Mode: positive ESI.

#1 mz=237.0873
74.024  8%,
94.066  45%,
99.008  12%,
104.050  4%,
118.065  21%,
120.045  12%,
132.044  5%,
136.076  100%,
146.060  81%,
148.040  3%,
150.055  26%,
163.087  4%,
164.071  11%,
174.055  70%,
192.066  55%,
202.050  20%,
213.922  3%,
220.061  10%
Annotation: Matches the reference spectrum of Formylkynurenine. Formula C11H12N2O4, ion [M+H]+, structure NC(CC(=O)c1ccccc1NC=O)C(=O)O. Retention 34 s.
Annotated peaks: 74.024 C2H4NO2+; 94.066 C6H8N+; 99.008 C4H3O3+; 104.050 C7H6N+; 118.065 C8H8N+; 120.045 C7H6NO+ (piece *c1ccccc1NC=O); 132.044 C8H6NO+; 136.076 C8H10NO+; 146.060 C9H8NO+ loss of C2H5NO3; 148.040 C8H6NO2+ (piece *C(=O)c1ccccc1NC=O); 150.055 C8H8NO2+ (piece *C(=O)c1ccccc1NC=O); 163.087 C9H11N2O+ loss of C2H2O3; 164.071 C9H10NO2+ (piece *CC(=O)c1ccccc1NC=O); 174.055 C10H8NO2+ loss of CH5NO2; 192.066 C10H10NO3+ loss of CH3NO; 202.050 C11H8NO3+ loss of H2O + NH3; 220.061 C11H10NO4+ loss of NH3

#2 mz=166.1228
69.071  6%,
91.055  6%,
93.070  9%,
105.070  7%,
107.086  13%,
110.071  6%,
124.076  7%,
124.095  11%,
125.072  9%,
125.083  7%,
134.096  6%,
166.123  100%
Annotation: Ion formula C10H16NO+; adduct and structure open. Retention 19 s.
Annotated peaks: 69.071 C5H9+ loss of C5H7NO; 91.055 C7H7+ loss of C3H9NO; 93.070 C7H9+ loss of C3H7NO; 105.070 C8H9+ loss of C2H7NO; 107.086 C8H11+ loss of C2H5NO; 124.076 C7H10NO+ loss of C3H6; 134.096 C9H12N+ loss of CH4O; 166.123 precursor

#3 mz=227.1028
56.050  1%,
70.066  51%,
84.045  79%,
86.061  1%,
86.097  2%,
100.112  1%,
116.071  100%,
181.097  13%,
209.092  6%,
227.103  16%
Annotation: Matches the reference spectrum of PyroGlu-Pro. Formula C10H14N2O4, ion [M+H]+, structure O=C1CCC(C(=O)N2CCCC2C(=O)O)N1. (Carboxylic acids and derivatives). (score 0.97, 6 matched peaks). Retention 33 s.
Annotated peaks: 56.050 C3H6N+; 70.066 C4H8N+ pyrrolinium (proline/pyrrolidine immonium); 84.045 C4H6NO+ (piece *C1CCC(=O)N1); 116.071 C5H10NO2+; 181.097 C9H13N2O2+ loss of CH2O2; 209.092 C10H13N2O3+ loss of H2O; 227.103 precursor

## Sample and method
Source: Bacillus subtilis
Study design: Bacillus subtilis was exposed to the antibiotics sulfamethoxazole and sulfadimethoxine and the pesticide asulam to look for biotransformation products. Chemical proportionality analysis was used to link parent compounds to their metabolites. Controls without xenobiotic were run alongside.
Treatment: untreated control
Dataset: ChemProp2-Xenobiotic Metabolism
